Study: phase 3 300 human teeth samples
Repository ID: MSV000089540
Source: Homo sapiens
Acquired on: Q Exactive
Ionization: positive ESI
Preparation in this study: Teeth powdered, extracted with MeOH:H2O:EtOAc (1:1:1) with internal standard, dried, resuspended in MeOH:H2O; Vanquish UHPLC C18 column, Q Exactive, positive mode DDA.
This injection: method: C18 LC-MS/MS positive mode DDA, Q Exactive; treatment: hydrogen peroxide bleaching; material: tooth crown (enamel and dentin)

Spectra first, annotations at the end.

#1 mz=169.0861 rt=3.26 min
81.070 → 34 C6H9+ (loss of C3H4O3)
109.065 → 100 C7H9O+ (loss of C2H4O2)
109.101 → 7
111.044 → 24 C6H7O2+ (loss of C3H6O)
113.071 → 7
123.081 → 42 C8H11O+ (loss of CH2O2)
127.076 → 16 C7H11O2+ (loss of C2H2O)
136.076 → 10
151.075 → 8 C9H11O2+ (loss of H2O)
169.086 → 17 C9H13O3+ precursor
#2 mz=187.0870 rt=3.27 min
91.054 → 6 C7H7+ (loss of C4H4N2O)
118.065 → 13 C8H8N+ (loss of C3H3NO)
119.069 → 2
144.081 → 1 C10H10N+ (loss of HNCO)
159.092 → 1 C10H11N2+ (loss of CO)
187.087 → 100 C11H11N2O+ precursor
#3 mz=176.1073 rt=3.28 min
82.065 → 2
105.034 → 2
105.070 → 50 C8H9+ (loss of C3H5NO)
106.073 → 2
117.070 → 2
122.097 → 18 C8H12N+ (loss of C3H2O)
134.097 → 2
158.098 → 2
159.080 → 2
176.107 → 100 C11H14NO+ precursor
#4 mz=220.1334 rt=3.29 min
70.066 → 41 C4H8N+
99.044 → 45 C5H7O2+
105.070 → 41 C8H9+
122.097 → 50 C8H12N+ (loss of C5H6O2)
164.107 → 27 C10H14NO+ (loss of C3H4O)
176.107 → 35 C11H14NO+ (loss of C2H4O)
178.122 → 43 C11H16NO+ (loss of C2H2O)
202.123 → 67 C13H16NO+ (loss of H2O)
202.160 → 31
220.134 → 100 C13H18NO2+ precursor
#5 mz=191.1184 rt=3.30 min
96.045 → 12 C5H6NO+ (loss of C6H9N)
105.070 → 8 C8H9+ (loss of C3H6N2O)
124.076 → 6 C7H10NO+ (loss of C4H5N)
146.097 → 7 C10H12N+ (loss of CH3NO)
148.113 → 6 C10H14N+ (loss of HNCO)
160.076 → 8 C10H10NO+ (loss of CH5N)
163.124 → 11 C10H15N2+ (loss of CO)
174.091 → 9 C11H12NO+ (loss of NH3)
174.104 → 8
191.118 → 100 C11H15N2O+ precursor
#6 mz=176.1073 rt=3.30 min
91.054 → 9 C7H7+ (loss of C4H7NO)
105.070 → 41 C8H9+ (loss of C3H5NO)
119.086 → 2 C9H11+ (loss of C2H3NO)
120.081 → 3 C8H10N+ (loss of C3H4O)
122.097 → 26 C8H12N+ (loss of C3H2O)
131.086 → 5 C10H11+ (loss of CH3NO)
134.097 → 4 C9H12N+ (loss of C2H2O)
145.065 → 2 C10H9O+ (loss of CH5N)
159.081 → 4 C11H11O+ (loss of NH3)
176.107 → 100 C11H14NO+ precursor
#7 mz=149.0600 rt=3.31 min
94.065 → 10
105.034 → 55 C7H5O+ (loss of C2H4O)
105.070 → 3 C8H9+ (loss of CO2)
106.065 → 5
120.081 → 5
122.061 → 3
122.097 → 19
131.050 → 3 C9H7O+ (loss of H2O)
133.089 → 4
149.060 → 100 C9H9O2+ precursor
#8 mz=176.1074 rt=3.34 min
91.054 → 47 C7H7+ (loss of C4H7NO)
100.075 → 30 C5H10NO+ (loss of C6H4)
105.070 → 76 C8H9+ (loss of C3H5NO)
119.086 → 45 C9H11+ (loss of C2H3NO)
122.060 → 27 C7H8NO+ (loss of C4H6)
122.097 → 85 C8H12N+ (loss of C3H2O)
136.076 → 26 C8H10NO+ (loss of C3H4)
147.081 → 100 C10H11O+ (loss of CH3N)
149.108 → 24
150.091 → 21 C9H12NO+ (loss of C2H2)

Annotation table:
1 (169.0861): Composition C9H13O3+; not identified further.
2 (187.0870): Likely formula C11H10N2O ([M+H]+, ion C11H11N2O+).
Ranked candidates for C11H10N2O [M+H]+: 4-benzylidene-2-methyl-1H-imidazol-5-one, CC1=NC(=Cc2ccccc2)C(=O)N1 28%; something else 72%
3 (176.1073): Composition C11H14NO+; not identified further.
4 (220.1334): Composition C13H18NO2+; not identified further.
5 (191.1184): Composition C11H15N2O+; not identified further.
6 (176.1073): Composition C11H14NO+; not identified further.
7 (149.0600): Likely formula C9H8O2 ([M+H]+, ion C9H9O2+).
Ranked candidates for C9H8O2 [M+H]+: Cinnamic acid, O=C(O)C=Cc1ccccc1 29%; Vinyl benzoate, C=COC(=O)c1ccccc1 10%; Sistopyrone, C=C=CCc1ccoc(=O)c1 4%; something else 57%
8 (176.1074): Composition C11H14NO+; not identified further.
